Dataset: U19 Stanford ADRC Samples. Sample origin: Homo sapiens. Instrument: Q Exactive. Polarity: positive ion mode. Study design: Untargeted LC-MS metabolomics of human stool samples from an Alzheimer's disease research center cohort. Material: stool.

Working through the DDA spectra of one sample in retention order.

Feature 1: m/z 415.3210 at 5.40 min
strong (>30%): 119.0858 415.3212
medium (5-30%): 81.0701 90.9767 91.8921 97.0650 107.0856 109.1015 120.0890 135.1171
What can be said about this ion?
Ion formula C27H43O3+; adduct and structure open.
Peaks: 81.0701 C6H9+ | 97.0650 C6H9O+ | 107.0856 C8H11+ | 109.1015 C8H13+ | 119.0858 C9H11+ | 135.1171 C10H15+ | 415.3212 C27H43O3+ (precursor)

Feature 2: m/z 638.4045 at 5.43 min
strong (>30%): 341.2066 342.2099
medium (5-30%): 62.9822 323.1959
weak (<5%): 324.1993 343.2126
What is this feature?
No annotation.

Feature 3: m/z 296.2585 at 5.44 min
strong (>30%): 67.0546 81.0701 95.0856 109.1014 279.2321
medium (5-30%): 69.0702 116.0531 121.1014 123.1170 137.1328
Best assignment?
Ion formula C18H34NO2+; adduct and structure open.
Peaks: 67.0546 C5H7+ | 69.0702 C5H9+ | 81.0701 C6H9+ | 95.0856 C7H11+ | 109.1014 C8H13+ | 121.1014 C9H13+ | 123.1170 C9H15+ | 137.1328 C10H17+ | 279.2321 C18H31O2+ (loss of NH3)

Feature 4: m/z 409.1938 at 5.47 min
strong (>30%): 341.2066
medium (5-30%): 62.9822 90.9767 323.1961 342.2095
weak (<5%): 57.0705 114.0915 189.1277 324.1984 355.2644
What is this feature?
Unassigned.

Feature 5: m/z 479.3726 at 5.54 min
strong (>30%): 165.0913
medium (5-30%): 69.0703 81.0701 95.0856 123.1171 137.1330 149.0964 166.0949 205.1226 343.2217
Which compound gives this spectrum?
Likely formula C29H50O5 ([M+H]+, ion C29H51O5+). Likely class: Prenol lipids.
Possible structures for C29H50O5 [M+H]+ (probability): Cc1c(C)c2c(c(C)c1O)CCC(C)(CCCC(C)CCCC(C)(O)CCC(O)C(C)(C)O)O2, p=0.30 | Cc1c(C)c2c(c(C)c1O)CCC(C)(CCCC(CO)CCCC(CO)CCCC(C)CO)O2, p=0.12 | CCC(O)C(O)CCC(C)(O)CCCC(C)CCCC1(C)CCc2c(C)c(O)c(C)c(C)c2O1, p=0.06 | not listed, p=0.52
Peaks: 69.0703 C5H9+ | 81.0701 C6H9+ | 95.0856 C7H11+ | 123.1171 C9H15+ | 137.1330 C10H17+ | 149.0964 C10H13O+ | 165.0913 C10H13O2+ | 205.1226 C13H17O2+

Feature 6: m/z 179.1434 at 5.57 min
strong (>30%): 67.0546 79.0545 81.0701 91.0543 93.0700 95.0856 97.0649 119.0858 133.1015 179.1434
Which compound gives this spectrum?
Ion formula C12H19O+; adduct and structure open.
Peaks: 67.0546 C5H7+ | 79.0545 C6H7+ | 81.0701 C6H9+ (loss of C6H10O) | 91.0543 C7H7+ (loss of C5H12O) | 93.0700 C7H9+ (loss of C5H10O) | 95.0856 C7H11+ (loss of C5H8O) | 97.0649 C6H9O+ (loss of C6H10) | 119.0858 C9H11+ (loss of C3H8O) | 133.1015 C10H13+ (loss of C2H6O) | 179.1434 C12H19O+ (precursor)

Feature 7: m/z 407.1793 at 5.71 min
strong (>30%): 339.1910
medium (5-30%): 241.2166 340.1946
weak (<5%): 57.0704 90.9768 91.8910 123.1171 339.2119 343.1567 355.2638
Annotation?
No confident match or formula.

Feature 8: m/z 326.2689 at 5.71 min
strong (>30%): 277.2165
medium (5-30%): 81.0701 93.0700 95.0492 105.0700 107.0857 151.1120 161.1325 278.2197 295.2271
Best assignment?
Ion formula C19H36NO3+; adduct and structure open.
Peaks: 81.0701 C6H9+ | 93.0700 C7H9+ | 95.0492 C6H7O+ | 105.0700 C8H9+ | 107.0857 C8H11+ | 151.1120 C10H15O+ | 161.1325 C12H17+ | 277.2165 C18H29O2+ (loss of CH7NO) | 295.2271 C18H31O3+ (loss of CH5N)

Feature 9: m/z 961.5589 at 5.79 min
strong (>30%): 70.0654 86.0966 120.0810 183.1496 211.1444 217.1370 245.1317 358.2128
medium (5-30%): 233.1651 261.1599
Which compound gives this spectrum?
Ion formula C51H77N8O8S+; adduct and structure open. Likely class: Carboxylic acids and derivatives.
Peaks: 70.0654 C4H8N+ | 86.0966 C5H12N+ | 120.0810 C8H10N+ | 183.1496 C10H19N2O+ | 217.1370 C10H21N2OS+ | 233.1651 C14H21N2O+ | 261.1599 C15H21N2O2+

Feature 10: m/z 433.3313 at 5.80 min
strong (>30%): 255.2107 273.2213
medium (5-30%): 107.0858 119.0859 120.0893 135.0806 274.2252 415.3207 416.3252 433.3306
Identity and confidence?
Ion formula C27H45O4+; adduct and structure open.
Peaks: 107.0858 C8H11+ | 119.0859 C9H11+ | 135.0806 C9H11O+ | 255.2107 C19H27+ | 273.2213 C19H29O+ | 415.3207 C27H43O3+ (loss of H2O) | 433.3306 C27H45O4+ (precursor)

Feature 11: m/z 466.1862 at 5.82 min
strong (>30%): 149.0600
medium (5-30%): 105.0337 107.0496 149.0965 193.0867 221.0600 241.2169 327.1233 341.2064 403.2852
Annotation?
Likely formula C26H24O7 ([M+NH4]+, ion C26H28NO7+).
Possible structures for C26H24O7 [M+NH4]+ (probability): O=C(OCCOCCOC(=O)c1ccccc1COC(=O)c1ccccc1)c1ccccc1 (in silico), p=0.11 | not listed, p=0.89
Peaks: 105.0337 C7H5O+ | 107.0496 C7H7O+ | 149.0600 C9H9O2+ | 149.0965 C10H13O+ | 193.0867 C11H13O3+ | 221.0600 C15H9O2+ | 327.1233 C19H19O5+

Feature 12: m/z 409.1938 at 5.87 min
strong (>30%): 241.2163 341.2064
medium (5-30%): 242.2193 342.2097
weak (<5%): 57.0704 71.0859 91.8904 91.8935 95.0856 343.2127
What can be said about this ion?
No annotation.

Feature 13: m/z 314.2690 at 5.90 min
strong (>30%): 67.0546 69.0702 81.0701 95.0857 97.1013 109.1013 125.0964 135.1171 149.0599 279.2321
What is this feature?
Ion formula C18H36NO3+; adduct and structure open.
Peaks: 67.0546 C5H7+ | 69.0702 C5H9+ | 81.0701 C6H9+ | 95.0857 C7H11+ | 97.1013 C7H13+ | 109.1013 C8H13+ | 125.0964 C8H13O+ | 135.1171 C10H15+ | 279.2321 C18H31O2+ (loss of H2O + NH3)

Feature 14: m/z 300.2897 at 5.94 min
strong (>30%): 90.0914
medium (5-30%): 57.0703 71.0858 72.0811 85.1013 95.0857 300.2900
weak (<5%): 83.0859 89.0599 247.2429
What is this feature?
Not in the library, but it fragments like a known compound (CCCCCCCCCCCCCC(=O)NC(CCC)C(=O)O) offset by -27.9949 = -CO. Likely C18H37NO2, observed as [M+H]+. The link is tentative.
Peaks: 57.0703 C4H9+ | 71.0858 C5H11+ | 72.0811 C4H10N+ | 83.0859 C6H11+ | 85.1013 C6H13+ | 90.0914 C4H12NO+ | 95.0857 C7H11+ | 300.2900 C18H38NO2+ (precursor)

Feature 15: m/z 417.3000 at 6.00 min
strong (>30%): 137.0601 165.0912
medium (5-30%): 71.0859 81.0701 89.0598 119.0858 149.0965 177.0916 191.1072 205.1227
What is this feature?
Ion formula C26H41O4+; adduct and structure open.
Peaks: 71.0859 C5H11+ | 81.0701 C6H9+ | 119.0858 C9H11+ | 137.0601 C8H9O2+ | 149.0965 C10H13O+ | 165.0912 C10H13O2+ | 177.0916 C11H13O2+ | 191.1072 C12H15O2+ | 205.1227 C13H17O2+

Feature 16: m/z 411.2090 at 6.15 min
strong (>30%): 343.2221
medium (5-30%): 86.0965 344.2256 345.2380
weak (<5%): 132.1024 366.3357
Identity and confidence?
Unassigned.

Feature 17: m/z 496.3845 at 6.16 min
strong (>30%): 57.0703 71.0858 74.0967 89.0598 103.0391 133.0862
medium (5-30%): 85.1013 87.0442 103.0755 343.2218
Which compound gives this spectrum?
Ion formula C25H54NO8+; adduct and structure open. Likely class: Carboxylic acids and derivatives.
Peaks: 57.0703 C4H9+ | 71.0858 C5H11+ | 85.1013 C6H13+ | 87.0442 C4H7O2+ | 89.0598 C4H9O2+ | 103.0391 C4H7O3+ | 103.0755 C5H11O2+ | 133.0862 C6H13O3+

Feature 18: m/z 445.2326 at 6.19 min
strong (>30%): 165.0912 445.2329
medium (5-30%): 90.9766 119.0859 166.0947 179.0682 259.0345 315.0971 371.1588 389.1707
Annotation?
Likely formula C20H39O7P ([M+Na]+, ion C20H39NaO7P+).
Possible structures for C20H39O7P [M+Na]+ (probability): dibutyl 2-dibutoxyphosphorylbutanedioate, CCCCOC(=O)CC(C(=O)OCCCC)P(=O)(OCCCC)OCCCC, p=0.35 | CC(C)COC(=O)CC(C(=O)OCC(C)C)P(=O)(OCC(C)C)OCC(C)C (in silico), p=0.04 | not listed, p=0.61
Peaks: 119.0859 C9H11+ | 165.0912 C10H13O2+ | 179.0682 C8H12NaO3+ | 259.0345 C8H13NaO6P+ | 315.0971 C12H21NaO6P+ | 371.1588 C16H29NaO6P+ (loss of C4H10O) | 389.1707 C16H31NaO7P+ (loss of C4H8) | 445.2329 C20H39NaO7P+ (precursor)

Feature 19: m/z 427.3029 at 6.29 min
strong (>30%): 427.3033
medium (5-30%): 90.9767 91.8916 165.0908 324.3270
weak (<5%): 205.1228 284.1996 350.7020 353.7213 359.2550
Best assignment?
Unknown.

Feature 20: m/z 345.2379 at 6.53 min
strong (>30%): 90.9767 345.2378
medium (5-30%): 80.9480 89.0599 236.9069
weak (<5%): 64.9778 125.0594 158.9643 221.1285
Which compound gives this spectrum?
No confident match or formula.

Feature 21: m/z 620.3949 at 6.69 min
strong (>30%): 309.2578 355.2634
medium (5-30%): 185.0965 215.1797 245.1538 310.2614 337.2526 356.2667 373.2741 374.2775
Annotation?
Likely formula C38H50O6 ([M+NH4]+, ion C38H54NO6+). Likely class: Steroids and steroid derivatives.
Possible structures for C38H50O6 [M+NH4]+ (probability): COc1ccc2cc(C(C)C(=O)OC3CCC4(C)C(CCC5C4CC(=O)C4(C)C(C(C)CCC(=O)O)CCC54)C3)ccc2c1 (in silico), p=0.21 | not listed, p=0.79
Peaks: 185.0965 C13H13O+ | 215.1797 C16H23+ | 245.1538 C16H21O2+ | 309.2578 C23H33+ | 337.2526 C24H33O+ | 355.2634 C24H35O2+ | 373.2741 C24H37O3+

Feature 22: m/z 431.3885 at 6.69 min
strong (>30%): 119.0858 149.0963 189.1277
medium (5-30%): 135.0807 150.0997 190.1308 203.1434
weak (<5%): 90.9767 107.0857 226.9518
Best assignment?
Ion formula C29H51O2+; adduct and structure open.
Peaks: 107.0857 C8H11+ | 119.0858 C9H11+ | 135.0807 C9H11O+ | 149.0963 C10H13O+ | 189.1277 C13H17O+ | 203.1434 C14H19O+

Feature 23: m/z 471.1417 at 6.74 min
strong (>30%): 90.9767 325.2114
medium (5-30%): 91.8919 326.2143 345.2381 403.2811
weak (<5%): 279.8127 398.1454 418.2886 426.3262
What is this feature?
No confident match or formula.

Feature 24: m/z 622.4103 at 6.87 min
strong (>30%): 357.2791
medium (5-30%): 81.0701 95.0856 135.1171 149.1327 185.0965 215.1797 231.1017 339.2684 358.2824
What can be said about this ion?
Likely formula C38H52O6 ([M+NH4]+, ion C38H56NO6+). Likely class: Steroids and steroid derivatives.
Possible structures for C38H52O6 [M+NH4]+ (probability): COc1ccc2cc(C(C)C(=O)OC3CCC4(C)C(C3)CC(O)C3C4CCC4(C)C(C(C)CCC(=O)O)CCC34)ccc2c1 (in silico), p=0.09 | COc1ccc2cc(C(C)C(=O)OC3CCC4(C)C(CCC5C4CC(O)C4(C)C(C(C)CCC(=O)O)CCC54)C3)ccc2c1 (in silico), p=0.03 | not listed, p=0.88
Peaks: 81.0701 C6H9+ | 95.0856 C7H11+ | 135.1171 C10H15+ | 149.1327 C11H17+ | 185.0965 C13H13O+ | 215.1797 C16H23+ | 231.1017 C14H15O3+ | 339.2684 C24H35O+ | 357.2791 C24H37O2+
